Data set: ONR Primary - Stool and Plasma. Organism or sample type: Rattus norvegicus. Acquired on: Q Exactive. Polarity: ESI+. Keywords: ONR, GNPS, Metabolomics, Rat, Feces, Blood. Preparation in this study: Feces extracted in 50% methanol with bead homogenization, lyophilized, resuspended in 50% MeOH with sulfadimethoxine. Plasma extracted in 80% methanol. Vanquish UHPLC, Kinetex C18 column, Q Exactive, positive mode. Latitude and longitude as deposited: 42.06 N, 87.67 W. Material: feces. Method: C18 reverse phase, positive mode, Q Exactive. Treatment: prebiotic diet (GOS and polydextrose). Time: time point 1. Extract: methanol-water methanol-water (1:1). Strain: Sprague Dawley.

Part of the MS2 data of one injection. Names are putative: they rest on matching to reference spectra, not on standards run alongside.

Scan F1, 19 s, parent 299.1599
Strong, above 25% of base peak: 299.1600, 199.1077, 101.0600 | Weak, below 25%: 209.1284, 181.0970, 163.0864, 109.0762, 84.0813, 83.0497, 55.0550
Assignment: C14H23N2O5+ fits the precursor and fragments; [M+H]+ of C14H22N2O5. Structure not assigned.
Peaks: 299.1600 precursor | 209.1284 C11H17N2O2+ | 199.1077 C9H15N2O3+ | 181.0970 C9H13N2O2+ | 163.0864 C9H11N2O+ | 109.0762 C6H9N2+ | 101.0600 C5H9O2+ | 84.0813 C5H10N+ | 83.0497 C5H7O+ | 55.0550 C4H7+

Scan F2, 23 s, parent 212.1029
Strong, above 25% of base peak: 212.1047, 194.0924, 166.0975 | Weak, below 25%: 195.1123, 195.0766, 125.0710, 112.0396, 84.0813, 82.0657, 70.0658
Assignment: Ion formula C9H14N3O3+; adduct and structure open. (p = 0.98).
Peaks: 212.1047 precursor | 195.0766 C9H11N2O3+ | 194.0924 C9H12N3O2+ | 166.0975 C8H12N3O+ | 125.0710 C6H9N2O+ | 112.0396 C5H6NO2+ | 84.0813 C5H10N+ | 82.0657 C5H8N+ | 70.0658 C4H8N+

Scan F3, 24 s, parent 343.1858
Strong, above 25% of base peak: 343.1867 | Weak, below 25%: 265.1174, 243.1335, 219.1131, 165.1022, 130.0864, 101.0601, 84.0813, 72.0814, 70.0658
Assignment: Level 4: C16H26N2O6 | [M+H]+.
Peaks: 343.1867 precursor | 243.1335 C11H19N2O4+ | 165.1022 C9H13N2O+ | 130.0864 C6H12NO2+ | 101.0601 C5H9O2+ | 84.0813 C5H10N+ | 72.0814 C4H10N+ | 70.0658 C4H8N+

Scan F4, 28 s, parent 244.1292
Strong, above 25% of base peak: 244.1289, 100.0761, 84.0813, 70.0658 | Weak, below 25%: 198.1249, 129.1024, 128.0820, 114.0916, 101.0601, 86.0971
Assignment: Ion formula C10H18N3O4+; adduct and structure open. (p = 0.96).
Peaks: 244.1289 precursor | 198.1249 C9H16N3O2+ | 129.1024 C6H13N2O+ | 128.0820 C5H10N3O+ | 114.0916 C6H12NO+ | 101.0601 C5H9O2+ | 100.0761 C5H10NO+ | 86.0971 C5H12N+ | 84.0813 C5H10N+ | 70.0658 C4H8N+

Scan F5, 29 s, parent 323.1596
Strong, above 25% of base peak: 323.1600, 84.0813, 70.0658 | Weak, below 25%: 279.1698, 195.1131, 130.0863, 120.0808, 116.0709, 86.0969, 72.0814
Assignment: Best ion formula, uncertain: C16H23N2O5+. This ion alone may not settle the call. (p = 0.62).
Peaks: 323.1600 precursor | 279.1698 C15H23N2O3+ | 195.1131 C10H15N2O2+ | 130.0863 C6H12NO2+ | 120.0808 C8H10N+ | 116.0709 C5H10NO2+ | 86.0969 C5H12N+ | 84.0813 C5H10N+ | 72.0814 C4H10N+ | 70.0658 C4H8N+

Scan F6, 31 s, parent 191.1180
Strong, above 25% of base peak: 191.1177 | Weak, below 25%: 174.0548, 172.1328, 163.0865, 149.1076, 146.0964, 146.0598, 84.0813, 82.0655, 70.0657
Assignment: Ion formula C11H15N2O+; adduct and structure open. (p = 0.91).
Peaks: 191.1177 precursor | 163.0865 C9H11N2O+ | 149.1076 C9H13N2+ | 146.0964 C10H12N+ | 146.0598 C9H8NO+ | 84.0813 C5H10N+ | 82.0655 C5H8N+ | 70.0657 C4H8N+

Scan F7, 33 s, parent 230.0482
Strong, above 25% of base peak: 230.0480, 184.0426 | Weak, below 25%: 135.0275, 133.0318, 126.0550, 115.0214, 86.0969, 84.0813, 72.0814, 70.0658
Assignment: C9H12NO4S+; most likely C9H11NO4S as [M+H]+. No structure assigned. Class: Carboxylic acids and derivatives. (p = 0.76).
Peaks: 230.0480 precursor | 184.0426 C8H10NO2S+ | 135.0275 C8H7S+ | 133.0318 C5H9O2S+ | 126.0550 C6H8NO2+ | 115.0214 C5H7OS+ | 84.0813 C5H10N+ | 70.0658 C4H8N+
Candidates for C9H11NO4S [M+H]+, with the chance of each: CC1=C(C)C(=O)N(C(CS)C(=O)O)C1=O (in silico), p=0.07 | CC1=C(O)C(=O)C2(C)SCC(C(=O)O)N12, p=0.05 | not listed, p=0.88

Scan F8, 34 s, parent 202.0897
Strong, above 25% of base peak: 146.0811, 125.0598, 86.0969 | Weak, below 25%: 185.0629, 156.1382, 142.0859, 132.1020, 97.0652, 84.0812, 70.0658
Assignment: Ion formula C9H16NO2S+; adduct and structure open. (p = 0.92).
Peaks: 185.0629 C9H13O2S+ | 142.0859 C7H12NO2+ | 132.1020 C6H14NO2+ | 125.0598 C7H9O2+ | 97.0652 C6H9O+ | 86.0969 C5H12N+ | 84.0812 C5H10N+ | 70.0658 C4H8N+

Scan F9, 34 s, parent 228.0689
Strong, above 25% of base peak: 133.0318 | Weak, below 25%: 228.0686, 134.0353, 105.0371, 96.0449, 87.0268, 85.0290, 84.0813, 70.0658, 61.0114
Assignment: Best ion formula, uncertain: C10H14NO3S+. (p = 0.70).
Peaks: 228.0686 precursor | 133.0318 C5H9O2S+ | 87.0268 C4H7S+ | 61.0114 C2H5S+
Candidates for C10H14NO3S [M]+, with the chance of each: CSCCC(C(=O)O)[n+]1cccc(O)c1 (in silico), p=0.17 | not listed, p=0.83

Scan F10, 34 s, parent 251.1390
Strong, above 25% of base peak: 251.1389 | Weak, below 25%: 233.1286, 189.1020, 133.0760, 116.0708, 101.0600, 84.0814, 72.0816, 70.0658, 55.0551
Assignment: Ion formula C13H19N2O3+; adduct and structure open. (p = 0.99).
Peaks: 251.1389 precursor | 233.1286 C13H17N2O2+ | 189.1020 C11H13N2O+ | 133.0760 C8H9N2+ | 116.0708 C5H10NO2+ | 101.0600 C5H9O2+ | 84.0814 C5H10N+ | 72.0816 C4H10N+ | 70.0658 C4H8N+ | 55.0551 C4H7+

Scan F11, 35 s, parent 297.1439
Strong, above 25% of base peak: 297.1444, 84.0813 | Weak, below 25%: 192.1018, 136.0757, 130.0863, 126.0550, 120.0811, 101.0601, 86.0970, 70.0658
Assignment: Ion formula C14H21N2O5+; adduct and structure open. (p = 0.99).
Peaks: 297.1444 precursor | 192.1018 C11H14NO2+ | 136.0757 C8H10NO+ | 130.0863 C6H12NO2+ | 126.0550 C6H8NO2+ | 120.0811 C8H10N+ | 101.0601 C5H9O2+ | 86.0970 C5H12N+ | 84.0813 C5H10N+ | 70.0658 C4H8N+

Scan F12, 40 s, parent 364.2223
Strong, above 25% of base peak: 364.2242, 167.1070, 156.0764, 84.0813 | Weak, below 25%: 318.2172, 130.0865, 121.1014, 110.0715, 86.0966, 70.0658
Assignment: Best ion formula, uncertain: C19H30N3O4+. (p = 0.82).
Peaks: 364.2242 precursor | 318.2172 C18H28N3O2+ | 167.1070 C10H15O2+ | 156.0764 C6H10N3O2+ | 130.0865 C6H12NO2+ | 121.1014 C9H13+ | 110.0715 C5H8N3+ | 86.0966 C5H12N+ | 84.0813 C5H10N+ | 70.0658 C4H8N+

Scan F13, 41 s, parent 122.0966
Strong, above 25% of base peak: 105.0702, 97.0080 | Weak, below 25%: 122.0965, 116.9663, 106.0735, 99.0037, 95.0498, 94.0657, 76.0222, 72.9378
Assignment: Ion formula C8H12N+; adduct and structure open. Class: Benzene and substituted derivatives. (p = 1.00).
Peaks: 122.0965 precursor | 105.0702 C8H9+ | 94.0657 C6H8N+

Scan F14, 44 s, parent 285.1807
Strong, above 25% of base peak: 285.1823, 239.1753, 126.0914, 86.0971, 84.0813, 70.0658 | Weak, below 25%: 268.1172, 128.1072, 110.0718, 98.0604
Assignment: C14H25N2O4+; most likely C14H24N2O4 as [M+H]+. No structure assigned. Class: Carboxylic acids and derivatives. (p = 0.83).
Peaks: 285.1823 precursor | 239.1753 C13H23N2O2+ | 128.1072 C7H14NO+ | 126.0914 C7H12NO+ | 98.0604 C5H8NO+ | 86.0971 C5H12N+ | 84.0813 C5H10N+ | 70.0658 C4H8N+
Candidates for C14H24N2O4 [M+H]+, with the chance of each: CCC(C)C(NC(=O)C1CCCN(C(C)=O)C1)C(=O)O, p=0.14 | not listed, p=0.86

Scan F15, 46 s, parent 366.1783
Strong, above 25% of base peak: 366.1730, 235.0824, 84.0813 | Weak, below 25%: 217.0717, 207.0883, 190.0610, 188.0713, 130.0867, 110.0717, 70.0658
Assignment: Ion formula C16H24N5O5+; adduct and structure open. (p = 0.95).
Peaks: 235.0824 C10H11N4O3+ | 217.0717 C10H9N4O2+ | 207.0883 C9H11N4O2+ | 190.0610 C9H8N3O2+ | 188.0713 C11H10NO2+ | 130.0867 C6H12NO2+ | 110.0717 C5H8N3+ | 84.0813 C5H10N+ | 70.0658 C4H8N+
Candidates, with the chance of each: CCC(C)C(NC(=O)C(Cc1cnc[nH]1)NC(=O)C(N)CC(=O)O)C(=O)O as [M+H-H2O]+, p=0.05 | C=C(NC=O)C(=O)NC(Cc1cnc[nH]1)C(=O)NC(CC(C)C)C(=O)O as [M+H]+ (in silico), p=0.05 | not listed, p=0.90

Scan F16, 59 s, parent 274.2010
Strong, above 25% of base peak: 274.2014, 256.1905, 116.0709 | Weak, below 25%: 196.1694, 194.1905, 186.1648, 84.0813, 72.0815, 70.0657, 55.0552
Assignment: Ion formula C14H28NO4+; adduct and structure open. (p = 0.97).
Peaks: 274.2014 precursor | 256.1905 C14H26NO3+ | 196.1694 C12H22NO+ | 194.1905 C13H24N+ | 116.0709 C5H10NO2+ | 84.0813 C5H10N+ | 72.0815 C4H10N+ | 70.0657 C4H8N+ | 55.0552 C4H7+
Candidates for C14H27NO4 [M+H]+, with the chance of each: 2-(nonylamino)pentanedioic acid, CCCCCCCCCNC(CCC(=O)O)C(=O)O, p=0.12 | CC1NC(CCCCCC(O)CC(=O)O)CCC1O (in silico), p=0.04 | not listed, p=0.84

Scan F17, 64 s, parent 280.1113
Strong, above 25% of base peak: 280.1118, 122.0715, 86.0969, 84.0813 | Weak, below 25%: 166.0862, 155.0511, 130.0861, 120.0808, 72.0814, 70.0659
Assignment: Formula C13H17N3O2S ([M+H]+), rings plus double bonds: 7. No structure assigned.
Peaks: 280.1118 precursor | 166.0862 C9H12NO2+ | 130.0861 C6H12NO2+ | 122.0715 C6H8N3+ | 120.0808 C8H10N+ | 86.0969 C5H12N+ | 84.0813 C5H10N+ | 72.0814 C4H10N+ | 70.0659 C4H8N+

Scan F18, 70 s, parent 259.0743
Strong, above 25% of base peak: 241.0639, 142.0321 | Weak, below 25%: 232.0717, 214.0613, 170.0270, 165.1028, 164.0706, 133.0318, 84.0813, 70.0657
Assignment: C10H15N2O4S+; most likely C10H14N2O4S as [M+H]+. No structure assigned. Class: Carboxylic acids and derivatives. (p = 0.70).
Peaks: 241.0639 C10H13N2O3S+ | 170.0270 C7H8NO2S+ | 165.1028 C9H13N2O+ | 164.0706 C9H10NO2+ | 142.0321 C6H8NOS+ | 133.0318 C5H9O2S+ | 84.0813 C5H10N+ | 70.0657 C4H8N+

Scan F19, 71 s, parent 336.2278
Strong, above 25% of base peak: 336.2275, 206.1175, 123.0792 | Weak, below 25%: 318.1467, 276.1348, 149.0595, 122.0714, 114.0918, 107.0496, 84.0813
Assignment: Best ion formula, uncertain: C18H30N3O3+. (p = 0.57).
Peaks: 336.2275 precursor | 206.1175 C12H16NO2+ | 149.0595 C9H9O2+ | 123.0792 C6H9N3+• | 122.0714 C6H8N3+ | 114.0918 C6H12NO+ | 107.0496 C7H7O+ | 84.0813 C5H10N+
Candidates for C18H29N3O3 [M+H]+, with the chance of each: CC(=O)NCCCCNCCCNC(=O)CCc1ccc(O)cc1 (in silico), p=0.17 | not listed, p=0.83

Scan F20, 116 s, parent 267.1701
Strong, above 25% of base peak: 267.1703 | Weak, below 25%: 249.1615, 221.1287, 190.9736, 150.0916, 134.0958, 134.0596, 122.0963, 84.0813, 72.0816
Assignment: Ion formula C14H23N2O3+; adduct and structure open. (p = 0.94).
Peaks: 267.1703 precursor | 221.1287 C12H17N2O2+ | 150.0916 C9H12NO+ | 134.0958 C9H12N+ | 134.0596 C8H8NO+ | 122.0963 C8H12N+ | 84.0813 C5H10N+ | 72.0816 C4H10N+

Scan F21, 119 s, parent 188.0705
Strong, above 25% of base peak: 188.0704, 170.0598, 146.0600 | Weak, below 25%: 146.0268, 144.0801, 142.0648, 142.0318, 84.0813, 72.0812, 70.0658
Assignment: Ion formula C11H10NO2+; adduct and structure open. (p = 1.00).
Peaks: 188.0704 precursor | 170.0598 C11H8NO+ | 146.0600 C9H8NO+ | 144.0801 C10H10N+ | 142.0648 C10H8N+

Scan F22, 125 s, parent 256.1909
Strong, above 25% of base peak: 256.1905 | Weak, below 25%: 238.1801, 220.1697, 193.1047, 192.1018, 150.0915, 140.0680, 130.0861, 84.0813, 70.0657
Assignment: Ion formula C14H26NO3+; adduct and structure open. (p = 0.99).
Peaks: 256.1905 precursor | 238.1801 C14H24NO2+ | 220.1697 C14H22NO+ | 130.0861 C6H12NO2+ | 84.0813 C5H10N+ | 70.0657 C4H8N+

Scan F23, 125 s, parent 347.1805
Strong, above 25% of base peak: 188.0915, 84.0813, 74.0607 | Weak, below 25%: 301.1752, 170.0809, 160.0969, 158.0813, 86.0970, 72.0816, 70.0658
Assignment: Formula only (level 4): C15H26N2O7, [M+H]+.
Peaks: 301.1752 C14H25N2O5+ | 188.0915 C8H14NO4+ | 170.0809 C8H12NO3+ | 160.0969 C7H14NO3+ | 158.0813 C7H12NO3+ | 86.0970 C5H12N+ | 84.0813 C5H10N+ | 74.0607 C3H8NO+ | 72.0816 C4H10N+ | 70.0658 C4H8N+

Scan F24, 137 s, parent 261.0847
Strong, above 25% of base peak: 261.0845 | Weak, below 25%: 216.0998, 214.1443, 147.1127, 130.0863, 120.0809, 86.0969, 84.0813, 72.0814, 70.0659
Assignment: Ion formula C11H14N2NaO4+; adduct and structure open. This ion alone may not settle the call. (p = 0.92).
Peaks: 261.0845 precursor | 130.0863 C6H12NO2+ | 120.0809 C8H10N+ | 86.0969 C5H12N+ | 84.0813 C5H10N+ | 72.0814 C4H10N+ | 70.0659 C4H8N+

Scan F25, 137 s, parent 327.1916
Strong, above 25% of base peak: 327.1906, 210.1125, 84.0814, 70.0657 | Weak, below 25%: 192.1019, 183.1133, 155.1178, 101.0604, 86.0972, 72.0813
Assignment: Best ion formula, uncertain: C16H27N2O5+. (p = 0.74).
Peaks: 327.1906 precursor | 210.1125 C11H16NO3+ | 192.1019 C11H14NO2+ | 183.1133 C9H15N2O2+ | 155.1178 C8H15N2O+ | 101.0604 C5H9O2+ | 86.0972 C5H12N+ | 84.0814 C5H10N+ | 72.0813 C4H10N+ | 70.0657 C4H8N+

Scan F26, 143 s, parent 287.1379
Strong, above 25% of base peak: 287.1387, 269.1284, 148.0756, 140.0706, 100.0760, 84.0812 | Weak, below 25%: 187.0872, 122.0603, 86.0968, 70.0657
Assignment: Best formula C16H18N2O3 as [M+H]+; not identified further.
Peaks: 287.1387 precursor | 269.1284 C16H17N2O2+ | 187.0872 C11H11N2O+ | 148.0756 C9H10NO+ | 140.0706 C7H10NO2+ | 122.0603 C7H8NO+ | 100.0760 C5H10NO+ | 86.0968 C5H12N+ | 84.0812 C5H10N+ | 70.0657 C4H8N+

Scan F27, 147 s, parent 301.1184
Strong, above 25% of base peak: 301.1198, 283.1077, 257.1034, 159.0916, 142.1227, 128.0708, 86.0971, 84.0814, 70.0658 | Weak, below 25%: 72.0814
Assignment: Best ion formula, uncertain: C16H17N2O4+. (p = 0.58).
Peaks: 301.1198 precursor | 283.1077 C16H15N2O3+ | 159.0916 C10H11N2+ | 128.0708 C6H10NO2+ | 84.0814 C5H10N+ | 72.0814 C4H10N+ | 70.0658 C4H8N+

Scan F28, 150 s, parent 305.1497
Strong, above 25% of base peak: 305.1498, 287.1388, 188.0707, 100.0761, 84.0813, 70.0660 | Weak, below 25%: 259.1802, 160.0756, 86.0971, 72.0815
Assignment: Level 4: C16H20N2O4 | [M+H]+.
Peaks: 305.1498 precursor | 287.1388 C16H19N2O3+ | 188.0707 C11H10NO2+ | 160.0756 C10H10NO+ | 100.0761 C5H10NO+ | 86.0971 C5H12N+ | 84.0813 C5H10N+ | 72.0815 C4H10N+ | 70.0660 C4H8N+

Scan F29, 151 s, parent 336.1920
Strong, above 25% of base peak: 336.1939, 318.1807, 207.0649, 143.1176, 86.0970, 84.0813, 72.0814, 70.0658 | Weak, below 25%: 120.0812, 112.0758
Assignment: Best ion formula, uncertain: C17H26N3O4+. (p = 0.50).
Peaks: 336.1939 precursor | 318.1807 C17H24N3O3+ | 207.0649 C11H11O4+ | 143.1176 C7H15N2O+ | 120.0812 C8H10N+ | 112.0758 C6H10NO+ | 86.0970 C5H12N+ | 84.0813 C5H10N+ | 72.0814 C4H10N+ | 70.0658 C4H8N+

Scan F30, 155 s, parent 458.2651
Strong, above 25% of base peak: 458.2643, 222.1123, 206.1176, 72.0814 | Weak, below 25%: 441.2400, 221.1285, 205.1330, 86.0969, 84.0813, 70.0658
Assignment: C25H36N3O5+; most likely C25H35N3O5 as [M+H]+. No structure assigned. (p = 0.98).
Peaks: 458.2643 precursor | 441.2400 C25H33N2O5+ | 222.1123 C12H16NO3+ | 221.1285 C12H17N2O2+ | 206.1176 C12H16NO2+ | 205.1330 C12H17N2O+ | 86.0969 C5H12N+ | 84.0813 C5H10N+ | 72.0814 C4H10N+ | 70.0658 C4H8N+
Candidates for C25H35N3O5 [M+H]+, with the chance of each: NCCCCN(CCCNC(=O)CCc1ccc(O)cc1)C(=O)CCc1ccc(O)c(O)c1 (in silico), p=0.10 | NCCCCN(CCCNC(=O)CCc1ccc(O)c(O)c1)C(=O)CCc1ccc(O)cc1 (in silico), p=0.06 | not listed, p=0.84

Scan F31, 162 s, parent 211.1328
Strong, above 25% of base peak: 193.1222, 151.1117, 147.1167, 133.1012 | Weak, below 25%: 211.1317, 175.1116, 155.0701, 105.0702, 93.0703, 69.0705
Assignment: Level 2: Jasmonic acid | C12H18O3 | [M+H]+ | CCC=CCC1C(=O)CCC1CC(=O)O.
Peaks: 211.1317 precursor | 193.1222 C12H17O2+ | 175.1116 C12H15O+ | 155.0701 C8H11O3+ (piece *CC1C(=O)CCC1CC(=O)O) | 151.1117 C10H15O+ (piece *C1CCC(=O)C1CC=CCC) | 147.1167 C11H15+ | 133.1012 C10H13+ | 105.0702 C8H9+ | 93.0703 C7H9+ | 69.0705 C5H9+ (piece *CC=CCC)

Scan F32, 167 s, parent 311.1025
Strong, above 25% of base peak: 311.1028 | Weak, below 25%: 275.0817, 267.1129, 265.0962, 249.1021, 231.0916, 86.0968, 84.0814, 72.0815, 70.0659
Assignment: Ion C17H15N2O4+; neutral C17H14N2O4, RDBE 12; structure open.
Peaks: 311.1028 precursor | 275.0817 C17H11N2O2+ | 267.1129 C16H15N2O2+ | 249.1021 C16H13N2O+ | 231.0916 C16H11N2+ | 70.0659 C4H8N+

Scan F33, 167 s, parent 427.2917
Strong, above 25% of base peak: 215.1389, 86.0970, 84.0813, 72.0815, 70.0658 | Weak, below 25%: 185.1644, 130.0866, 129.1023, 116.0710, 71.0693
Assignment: C21H39N4O5+; most likely C21H38N4O5 as [M+H]+. No structure assigned. Class: Polypeptides. (p = 0.94).
Peaks: 215.1389 C10H19N2O3+ | 185.1644 C10H21N2O+ | 130.0866 C6H12NO2+ | 129.1023 C6H13N2O+ | 116.0710 C5H10NO2+ | 86.0970 C5H12N+ | 84.0813 C5H10N+ | 72.0815 C4H10N+ | 70.0658 C4H8N+
Candidates for C21H38N4O5 [M+H]+, with the chance of each: CC(C)CC(NC(=O)C(N)C(C)C)C(=O)N1CCCC1C(=O)NC(C(=O)O)C(C)C, p=0.15 | CCC(C)C(NC(=O)C(N)C(C)C)C(=O)N1CCCC1C(=O)NC(C(=O)O)C(C)C (in silico), p=0.07 | not listed, p=0.78

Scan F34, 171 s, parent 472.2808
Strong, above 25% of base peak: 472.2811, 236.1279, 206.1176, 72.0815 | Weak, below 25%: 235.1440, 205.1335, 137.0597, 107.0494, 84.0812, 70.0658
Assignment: C26H38N3O5+; most likely C26H37N3O5 as [M+H]+. No structure assigned. Class: Phenols. (p = 0.94).
Peaks: 472.2811 precursor | 236.1279 C13H18NO3+ | 235.1440 C13H19N2O2+ | 206.1176 C12H16NO2+ | 205.1335 C12H17N2O+ | 137.0597 C8H9O2+ | 107.0494 C7H7O+ | 84.0812 C5H10N+ | 72.0815 C4H10N+ | 70.0658 C4H8N+
Candidates for C26H37N3O5 [M+H]+, with the chance of each: COc1cc(CCC(=O)NCCCN(CCCCN)C(=O)CCc2ccc(O)cc2)ccc1O (in silico), p=0.12 | COc1cc(CCC(=O)N(CCCCN)CCCNC(=O)CCc2ccc(O)cc2)ccc1O (in silico), p=0.05 | not listed, p=0.83

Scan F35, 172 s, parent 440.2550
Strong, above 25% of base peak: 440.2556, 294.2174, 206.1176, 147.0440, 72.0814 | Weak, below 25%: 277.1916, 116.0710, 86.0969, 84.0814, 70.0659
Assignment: C25H34N3O4+; most likely C25H33N3O4 as [M+H]+. No structure assigned. Class: Cinnamic acids and derivatives. (p = 0.96).
Peaks: 440.2556 precursor | 294.2174 C16H28N3O2+ | 277.1916 C16H25N2O2+ | 206.1176 C12H16NO2+ | 147.0440 C9H7O2+ | 116.0710 C5H10NO2+ | 86.0969 C5H12N+ | 84.0814 C5H10N+ | 72.0814 C4H10N+ | 70.0659 C4H8N+
Candidates for C25H33N3O4 [M+H]+, with the chance of each: O=C(C=Cc1ccc(O)cc1)NCCCCNCCCNC(=O)CCc1ccc(O)cc1 (in silico), p=0.10 | NCCCCN(CCCNC(=O)CCc1ccc(O)cc1)C(=O)C=Cc1ccc(O)cc1 (in silico), p=0.08 | not listed, p=0.82

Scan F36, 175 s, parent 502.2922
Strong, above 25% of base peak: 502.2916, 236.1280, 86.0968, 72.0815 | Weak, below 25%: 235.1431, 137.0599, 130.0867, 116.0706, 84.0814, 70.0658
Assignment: C27H40N3O6+; most likely C27H39N3O6 as [M+H]+. No structure assigned. Class: Phenols. (p = 0.95).
Peaks: 502.2916 precursor | 236.1280 C13H18NO3+ | 137.0599 C8H9O2+ | 130.0867 C6H12NO2+ | 116.0706 C5H10NO2+ | 86.0968 C5H12N+ | 84.0814 C5H10N+ | 72.0815 C4H10N+ | 70.0658 C4H8N+
Candidates for C27H39N3O6 [M+H]+, with the chance of each: COc1cc(CCC(=O)NCCCCNCCCNC(=O)CCc2ccc(O)c(OC)c2)ccc1O (in silico), p=0.07 | COc1cc(CCC(=O)NCCCN(CCCCN)C(=O)CCc2ccc(O)c(OC)c2)ccc1O (in silico), p=0.03 | not listed, p=0.90

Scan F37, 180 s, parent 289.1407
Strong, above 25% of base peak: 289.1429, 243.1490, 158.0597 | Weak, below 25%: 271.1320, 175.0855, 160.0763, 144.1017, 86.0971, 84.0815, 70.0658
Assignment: Formula C13H16N6O2 ([M+H]+), rings plus double bonds: 9. No structure assigned.
Peaks: 289.1429 precursor | 175.0855 C8H9N5+• | 160.0763 C10H10NO+ | 158.0597 C10H8NO+ | 144.1017 C7H14NO2+ | 86.0971 C5H12N+ | 84.0815 C5H10N+ | 70.0658 C4H8N+

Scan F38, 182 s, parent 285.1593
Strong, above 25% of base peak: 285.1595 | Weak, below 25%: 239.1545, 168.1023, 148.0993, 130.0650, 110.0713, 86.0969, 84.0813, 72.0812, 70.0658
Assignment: Ion formula C17H21N2O2+; adduct and structure open. (p = 0.99).
Peaks: 285.1595 precursor | 239.1545 C16H19N2+ | 168.1023 C9H14NO2+ | 148.0993 C9H12N2+• | 130.0650 C9H8N+ | 86.0969 C5H12N+ | 84.0813 C5H10N+ | 72.0812 C4H10N+ | 70.0658 C4H8N+
Candidates for C17H20N2O2 [M+H]+, with the chance of each: 3-phenyl-2-(3-pyridin-3-ylpropylamino)propanoic acid, O=C(O)C(Cc1ccccc1)NCCCc1cccnc1, p=0.24 | not listed, p=0.76
